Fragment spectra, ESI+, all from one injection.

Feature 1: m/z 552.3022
strong (>30%): 85.029 [C4H5O2+] 191.143 [C13H19O+] 209.154 [C13H21O2+] 129.055 [C6H9O3+] 227.164 [C13H23O3+] 121.101 [C9H13+] 71.050 [C4H7O+]
medium (5-30%): 147.065 [C6H11O4+] 173.133 [C13H17+] 133.101 [C10H13+] 164.092 [C6H14NO4+] 89.060 [C4H9O2+] 153.091 [C9H13O2+] 83.050 [C5H7O+] 255.087 [C12H15O6+] 123.117 [C9H15+]
weak (<5%): 75.045 [C3H7O2+] 309.118 [C12H21O9+] 57.034 [C3H5O+] 127.039 [C6H7O3+] 145.050 355.210
Result: Likely formula C25H42O12 ([M+NH4]+, ion C25H46NO12+). Confidence 0.93. RT = 238 s

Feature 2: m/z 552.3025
strong (>30%): 173.132 [C13H17+] 191.143 [C13H19O+] 85.029 [C4H5O2+] 129.055 [C6H9O3+]
medium (5-30%): 71.050 [C4H7O+] 175.148 [C13H19+] 131.086 [C10H11+] 147.065 [C6H11O4+] 133.101 [C10H13+] 161.132 [C12H17+] 227.164 [C13H23O3+] 209.116 209.154 [C13H21O2+] 164.091 [C6H14NO4+] 125.093 153.054 [C8H9O3+] 119.086 [C9H11+] 105.070 [C8H9+] 291.793
weak (<5%): 81.938 75.957 126.874
Result: Likely formula C25H42O12 ([M+NH4]+, ion C25H46NO12+). Confidence 0.92. RT = 214 s

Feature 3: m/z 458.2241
strong (>30%): 133.086 [C6H13O3+] 85.029 [C4H5O2+] 129.055 [C6H9O3+] 71.050 [C4H7O+] 147.065 [C6H11O4+]
medium (5-30%): 101.060 [C5H9O2+] 336.157 145.050 [C6H9O4+] 55.055 [C4H7+] 111.044 [C6H7O2+] 336.121 127.039 [C6H7O3+] 73.065 [C4H9O+] 82.871 449.857 162.075 [C6H12NO4+]
weak (<5%): 57.034 [C3H5O+] 151.811 120.047 51.017
Result: Likely formula C18H32O12 ([M+NH4]+, ion C18H36NO12+). Confidence 0.96. RT = 222 s

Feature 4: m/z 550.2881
strong (>30%): 189.127 [C13H17O+] 207.138 [C13H19O2+]
medium (5-30%): 85.029 [C4H5O2+] 173.132 [C13H17+] 147.117 [C11H15+] 129.055 [C6H9O3+] 145.101 [C11H13+] 167.107 [C10H15O2+] 147.065 [C6H11O4+] 335.186 353.197
weak (<5%): 149.096 [C10H13O+] 191.142 [C13H19O+] 370.197 309.118 [C12H21O9+] 171.117 [C13H15+] 145.050 [C6H9O4+] 190.131 151.076 [C9H11O2+] 163.112 181.122 273.097
Result: Likely formula C25H40O12 ([M+NH4]+, ion C25H44NO12+). Confidence 0.91. RT = 234 s

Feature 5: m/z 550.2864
strong (>30%): 207.138 [C13H19O2+] 225.148 [C13H21O3+] 85.029 [C4H5O2+] 129.055 [C6H9O3+] 71.050 [C4H7O+] 149.096 [C10H13O+]
medium (5-30%): 189.127 [C13H17O+] 167.107 [C10H15O2+] 109.065 [C7H9O+] 151.075 [C9H11O2+] 165.127 [C11H17O+] 123.081 [C8H11O+] 370.237 [C23H32NO3+ (C2H12O9 lost)] 147.065 [C6H11O4+] 147.117 [C11H15+] 107.086 [C8H11+] 197.117 [C11H17O3+] 183.138 [C11H19O2+] 111.044 [C6H7O2+] 99.044 [C5H7O2+] 249.149 [C15H21O3+] 121.102 [C9H13+]
Result: Likely formula C25H40O12 ([M+NH4]+, ion C25H44NO12+). Confidence 0.91. RT = 249 s

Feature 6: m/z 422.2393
strong (>30%): 207.138 [C13H19O2+] 161.132 [C12H17+] 95.086 [C7H11+] 113.060 [C6H9O2+] 155.107 [C9H15O2+] 225.149 [C13H21O3+ (C6H15NO6 lost)] 119.086 [C9H11+] 85.065 [C5H9O+] 189.127 [C13H17O+] 97.102 [C7H13+] 179.143 [C12H19O+]
medium (5-30%): 127.075 [C7H11O2+] 121.101 [C9H13+] 123.080 [C8H11O+] 147.117 [C11H15+] 149.097 [C10H13O+] 71.050 [C4H7O+] 135.117 [C10H15+] 165.128 [C11H17O+] 109.102 [C8H13+] 163.112 [C11H15O+] 85.029 [C4H5O2+]
Result: Likely formula C19H32O9 ([M+NH4]+, ion C19H36NO9+). Confidence 0.85. RT = 215 s

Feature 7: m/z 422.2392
strong (>30%): 225.148 [C13H21O3+ (C6H15NO6 lost)] 207.138 [C13H19O2+] 189.127 [C13H17O+] 161.133 [C12H17+]
medium (5-30%): 163.112 121.101 [C9H13+] 95.086 [C7H11+] 179.143 [C12H19O+] 149.096 135.117 [C10H15+] 123.080 [C8H11O+] 69.034 137.096 [C9H13O+] 119.086 [C9H11+] 133.101 [C10H13+] 127.076 105.070 [C8H9+] 165.127 [C11H17O+] 85.065 109.064 113.060 85.029
Result: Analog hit: a known compound | CC1=C(COC2OC(CO)C(O)C(O)C2O)C(C(CO)C(=O)O)CC1 | [M+NH4]+ | delta +42.0470 | +C3H6. So [M+NH4]+ of C19H32O9. The link is tentative. RT = 217 s

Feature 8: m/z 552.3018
strong (>30%): 227.164 [C13H23O3+] 85.029 [C4H5O2+] 191.143 [C13H19O+] 209.153 [C13H21O2+] 71.050 [C4H7O+] 129.055 [C6H9O3+] 133.101 [C10H13+] 173.133 [C13H17+]
medium (5-30%): 139.112 [C9H15O+] 153.091 [C9H13O2+] 147.065 [C6H11O4+] 147.117 [C11H15+] 121.101 [C9H13+] 149.132 [C11H17+] 109.065 [C7H9O+] 99.044 [C5H7O2+] 109.101 [C8H13+] 111.045 [C6H7O2+] 135.081 [C9H11O+] 95.050 [C6H7O+] 83.050 [C5H7O+] 151.112 [C10H15O+]
Result: Likely formula C25H42O12 ([M+NH4]+, ion C25H46NO12+). Confidence 0.99. RT = 234 s.
Ranked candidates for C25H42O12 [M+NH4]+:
  CC(C=CC1(O)C(C)CC(=O)CC1(C)C)OC1OC(COC2OC(C)C(O)C(O)C2O)C(O)C(O)C1O 15%
  CC(O)C=CC12OC1(C)CC(OC1OC(COC3OC(C)C(O)C(O)C3O)C(O)C(O)C1O)CC2(C)C (in silico) 3%
  something else 82%

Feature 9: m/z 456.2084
strong (>30%): 131.070 [C6H11O3+] 113.060 [C6H9O2+] 85.029 [C4H5O2+]
medium (5-30%): 129.055 [C6H9O3+] 71.050 [C4H7O+] 111.044 [C6H7O2+] 147.065 [C6H11O4+]
weak (<5%): 293.123 336.252 165.091 145.049 70.066
Result: Likely formula C18H30O12 ([M+NH4]+, ion C18H34NO12+). Confidence 0.90. RT = 187 s

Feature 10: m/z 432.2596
strong (>30%): 207.138 [C13H19O2+]
medium (5-30%): 149.096 [C10H13O+] 95.086 [C7H11+] 189.128 [C13H17O+] 123.081 [C8H11O+] 113.060 [C6H9O2+] 374.150 161.133 [C12H17+] 163.112 [C11H15O+] 135.117 [C10H15+] 225.149 [C13H21O3+]
weak (<5%): 165.128 [C11H17O+] 165.091 179.143 119.086 151.148 147.117 85.065
Result: Likely formula C21H34O8 ([M+NH4]+, ion C21H38NO8+). Confidence 0.95. RT = 235 s

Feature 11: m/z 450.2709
strong (>30%): 235.169 [C15H23O2+] 217.159 [C15H21O+] 131.086 [C10H11+] 253.180 [C15H25O3+ (C6H15NO6 lost)] 93.070 [C7H9+] 205.159 [C14H21O+] 159.102 165.127
medium (5-30%): 127.076 147.117 [C11H15+] 149.096 [C10H13O+] 167.107 223.169 [C14H23O2+] 119.086 [C9H11+] 199.148 [C15H19+] 141.091 95.086 [C7H11+] 71.050 145.101 [C11H13+] 99.081 187.148 [C14H19+] 121.101 [C9H13+]
Result: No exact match. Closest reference: Atractyloside A, CC(C)(OC1OC(CO)C(O)C(O)C1O)C1CCC(O)(CO)C2CC(=O)C(C)(O)C2C1 ([M+NH4]+ 466.2647), shifted by -15.9949 (-O). So [M+NH4]+ of C21H36O9. The formula is firmer than the structure. RT = 260 s

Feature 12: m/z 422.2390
strong (>30%): 225.148 [C13H21O3+ (C6H15NO6 lost)] 207.138 [C13H19O2+] 189.128 [C13H17O+] 163.111 [C11H15O+]
medium (5-30%): 161.132 [C12H17+] 243.159 [C13H23O4+ (C6H13NO5 lost)] 177.128 [C12H17O+] 85.029 [C4H5O2+] 149.097 [C10H13O+] 195.138 [C12H19O2+] 147.117 [C11H15+] 121.102 [C9H13+] 336.201 [C15H30NO7+ (C4H6O2 lost)] 181.122 [C11H17O2+] 119.086 [C9H11+] 191.143 [C13H19O+] 336.236 165.129 125.097 [C8H13O+] 160.077 [C10H10NO+] 123.082 213.149 [C12H21O3+]
Result: Likely formula C19H32O9 ([M+NH4]+, ion C19H36NO9+). Confidence 0.95. RT = 218 s

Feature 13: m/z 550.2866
strong (>30%): 207.138 [C13H19O2+] 85.029 [C4H5O2+] 129.055 [C6H9O3+] 71.050 [C4H7O+]
medium (5-30%): 149.096 [C10H13O+] 165.127 [C11H17O+] 225.148 [C13H21O3+] 189.127 [C13H17O+] 123.081 [C8H11O+] 179.143 [C12H19O+] 147.065 [C6H11O4+] 147.117 [C11H15+] 151.075 [C9H11O2+] 167.107 [C10H15O2+] 109.065 [C7H9O+] 83.050 [C5H7O+] 107.086 [C8H11+] 183.138 [C11H19O2+] 111.044 [C6H7O2+] 121.101 [C9H13+] 127.039 [C6H7O3+] 171.117 [C13H15+]
Result: Likely formula C25H40O12 ([M+NH4]+, ion C25H44NO12+). Confidence 0.92. RT = 253 s

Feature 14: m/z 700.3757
strong (>30%): 177.164 [C13H21+] 213.185 [C13H25O2+] 85.029 [C4H5O2+]
medium (5-30%): 129.055 [C6H9O3+] 195.174 [C13H23O+] 147.065 [C6H11O4+] 71.050 [C4H7O+] 121.101 [C9H13+] 145.049 [C6H9O4+] 127.039 [C6H7O3+] 111.044 [C6H7O2+]
weak (<5%): 309.118 [C12H21O9+] 107.086 [C8H11+] 99.081 [C6H11O+] 83.050 255.086 95.086 273.097 97.028 359.243 137.132 163.060
Result: Likely formula C31H54O16 ([M+NH4]+, ion C31H58NO16+). Confidence 0.96. RT = 235 s

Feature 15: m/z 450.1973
strong (>30%): 107.049 [C7H7O+] 85.029 [C4H5O2+]
medium (5-30%): 129.055 [C6H9O3+] 71.050 [C4H7O+] 147.065 [C6H11O4+] 164.092 [C6H14NO4+]
weak (<5%): 309.119 111.044 336.236 124.076 336.201 161.060
Result: Likely formula C19H28O11 ([M+NH4]+, ion C19H32NO11+). Confidence 1.00. RT = 192 s

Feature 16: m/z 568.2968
strong (>30%): 227.164 [C13H23O3+] 209.154 [C13H21O2+] 225.149 [C13H21O3+] 85.029 [C4H5O2+] 191.143 [C13H19O+] 129.055 [C6H9O3+]
medium (5-30%): 189.127 [C13H17O+] 71.050 [C4H7O+] 133.101 [C10H13+] 147.065 [C6H11O4+] 243.159 [C13H23O4+] 207.138 [C13H19O2+] 147.117 [C11H15+] 173.133 [C13H17+] 145.050 [C6H9O4+] 153.091 [C9H13O2+] 121.102 [C9H13+] 127.039 [C6H7O3+] 181.122 [C11H17O2+] 165.128 [C11H17O+] 388.126
weak (<5%): 350.112
Result: Likely formula C25H42O13 ([M+NH4]+, ion C25H46NO13+). Confidence 0.93. RT = 233 s

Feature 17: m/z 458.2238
strong (>30%): 85.029 [C4H5O2+] 129.055 [C6H9O3+] 71.050 [C4H7O+] 133.086 [C6H13O3+] 147.065 [C6H11O4+]
medium (5-30%): 73.065 [C4H9O+] 111.044 [C6H7O2+] 105.091 [C5H13O2+]
weak (<5%): 164.092 [C6H14NO4+] 83.050 [C5H7O+] 75.045 [C3H7O2+] 57.034 [C3H5O+] 127.039 [C6H7O3+] 145.050 87.045 255.086 103.039
Result: Likely formula C18H32O12 ([M+NH4]+, ion C18H36NO12+). Confidence 0.99. RT = 224 s

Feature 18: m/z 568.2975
strong (>30%): 175.148 [C13H19+]
medium (5-30%): 209.154 [C13H21O2+] 191.143 [C13H19O+] 173.133 [C13H17+] 119.086 [C9H11+] 133.102 [C10H13+] 125.096 [C8H13O+] 371.204
weak (<5%): 153.091 188.070 85.029 255.292 121.101 391.696 167.145 177.868 95.086 163.148 83.086 53.005 85.990 85.984
Result: Likely formula C25H42O13 ([M+NH4]+, ion C25H46NO13+). Confidence 0.95. RT = 201 s

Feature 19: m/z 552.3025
strong (>30%): 191.143 [C13H19O+] 133.101 [C10H13+] 209.154 [C13H21O2+] 85.029 [C4H5O2+] 173.132 [C13H17+]
medium (5-30%): 129.054 [C6H9O3+] 71.050 [C4H7O+] 107.086 [C8H11+] 149.096 [C10H13O+] 147.117 [C11H15+] 147.065 [C6H11O4+] 121.101 [C9H13+] 83.049 [C5H7O+] 150.100
weak (<5%): 227.164 [C13H23O3+] 153.091 [C9H13O2+] 175.148 371.209 309.115 127.039 131.086 218.745
Result: Likely formula C25H42O12 ([M+NH4]+, ion C25H46NO12+). Confidence 0.96. RT = 240 s

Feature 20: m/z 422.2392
strong (>30%): 207.138 [C13H19O2+] 225.148 [C13H21O3+ (C6H15NO6 lost)] 161.133 [C12H17+] 189.127 [C13H17O+]
medium (5-30%): 113.060 [C6H9O2+] 149.096 [C10H13O+] 95.086 [C7H11+] 179.143 [C12H19O+] 119.086 [C9H11+] 121.101 [C9H13+] 123.081 [C8H11O+] 163.112 [C11H15O+] 85.029 [C4H5O2+] 147.117 [C11H15+] 85.065 [C5H9O+] 137.096 [C9H13O+] 165.127 [C11H17O+] 109.101 [C8H13+] 127.076 [C7H11O2+] 125.096 [C8H13O+] 99.044 [C5H7O2+] 135.117 [C10H15+]
Result: Likely formula C19H32O9 ([M+NH4]+, ion C19H36NO9+). Confidence 0.97. RT = 216 s

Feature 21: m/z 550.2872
strong (>30%): 207.138 [C13H19O2+] 85.029 [C4H5O2+] 129.055 [C6H9O3+] 71.050 [C4H7O+] 165.127 [C11H17O+]
medium (5-30%): 149.096 [C10H13O+] 225.148 [C13H21O3+] 147.065 [C6H11O4+] 151.075 [C9H11O2+] 189.127 [C13H17O+] 123.080 [C8H11O+] 109.065 [C7H9O+] 147.117 [C11H15+] 179.143 [C12H19O+] 83.050 [C5H7O+] 167.107 [C10H15O2+] 183.138 [C11H19O2+] 111.044 [C6H7O2+] 107.086 [C8H11+] 127.039 [C6H7O3+] 81.071 [C6H9+] 75.045 [C3H7O2+]
Result: Likely formula C25H40O12 ([M+NH4]+, ion C25H44NO12+). Confidence 0.92. RT = 252 s

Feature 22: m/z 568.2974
strong (>30%): 175.148 [C13H19+]
medium (5-30%): 173.132 [C13H17+] 209.154 [C13H21O2+] 191.143 [C13H19O+] 119.085 [C9H11+] 133.101 [C10H13+]
weak (<5%): 113.061 [C6H9O2+] 205.975 83.095 382.854 133.856 87.976
Result: Likely formula C25H42O13 ([M+NH4]+, ion C25H46NO13+). Confidence 0.94. RT = 202 s

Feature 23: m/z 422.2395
strong (>30%): 177.128 [C12H17O+] 207.138 [C13H19O2+] 189.128 [C13H17O+] 133.101 [C10H13+] 163.112 [C11H15O+]
medium (5-30%): 119.086 [C9H11+] 161.133 [C12H17+] 159.117 [C12H15+] 191.143 [C13H19O+] 69.034 [C4H5O+] 151.076 [C9H11O2+] 171.117 [C13H15+] 105.070 [C8H9+] 145.101 [C11H13+] 149.132 [C11H17+] 225.149 [C13H21O3+ (C6H15NO6 lost)] 243.160 [C13H23O4+ (C6H13NO5 lost)] 173.133 [C13H17+]
weak (<5%): 147.117 [C11H15+] 158.978 [CH3O9+] 302.678 121.101 [C9H13+]
Result: The ion is C19H36NO9+. Confidence 0.93. RT = 192 s

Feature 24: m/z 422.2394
strong (>30%): 207.138 [C13H19O2+] 137.096 [C9H13O+] 161.133 [C12H17+] 113.060 [C6H9O2+] 225.149 [C13H21O3+ (C6H15NO6 lost)] 189.128 [C13H17O+] 179.143 [C12H19O+]
medium (5-30%): 119.086 [C9H11+] 95.086 [C7H11+] 85.065 [C5H9O+] 121.102 [C9H13+] 97.102 [C7H13+] 145.050 [C6H9O4+] 109.102 [C8H13+] 155.107 [C9H15O2+] 85.029 [C4H5O2+] 107.086 [C8H11+] 147.117 [C11H15+] 123.081 [C8H11O+] 165.128 [C11H17O+] 127.075 [C7H11O2+] 151.112 [C10H15O+]
Result: Likely formula C19H32O9 ([M+NH4]+, ion C19H36NO9+). Confidence 0.95. RT = 221 s

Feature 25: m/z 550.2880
strong (>30%): 207.138 [C13H19O2+] 189.127 [C13H17O+]
medium (5-30%): 171.117 [C13H15+] 135.081 [C9H11O+] 85.029 [C4H5O2+] 129.055 [C6H9O3+] 149.096 [C10H13O+] 147.080 [C10H11O+] 147.117 [C11H15+]
weak (<5%): 71.050 [C4H7O+] 161.133 [C12H17+] 131.086 147.065 145.101 143.085 167.107 121.101
Result: Likely formula C25H40O12 ([M+NH4]+, ion C25H44NO12+). Confidence 0.90. RT = 235 s

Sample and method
Sample origin: Praecereus saxicola
MS platform: Orbitrap Fusion
Study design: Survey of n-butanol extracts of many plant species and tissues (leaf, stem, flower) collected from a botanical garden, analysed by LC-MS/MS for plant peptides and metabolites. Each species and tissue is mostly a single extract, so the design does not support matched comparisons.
Setting: botanical garden, adult live plants
Material: leaf
Dataset: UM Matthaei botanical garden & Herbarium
Tags: Plant peptides
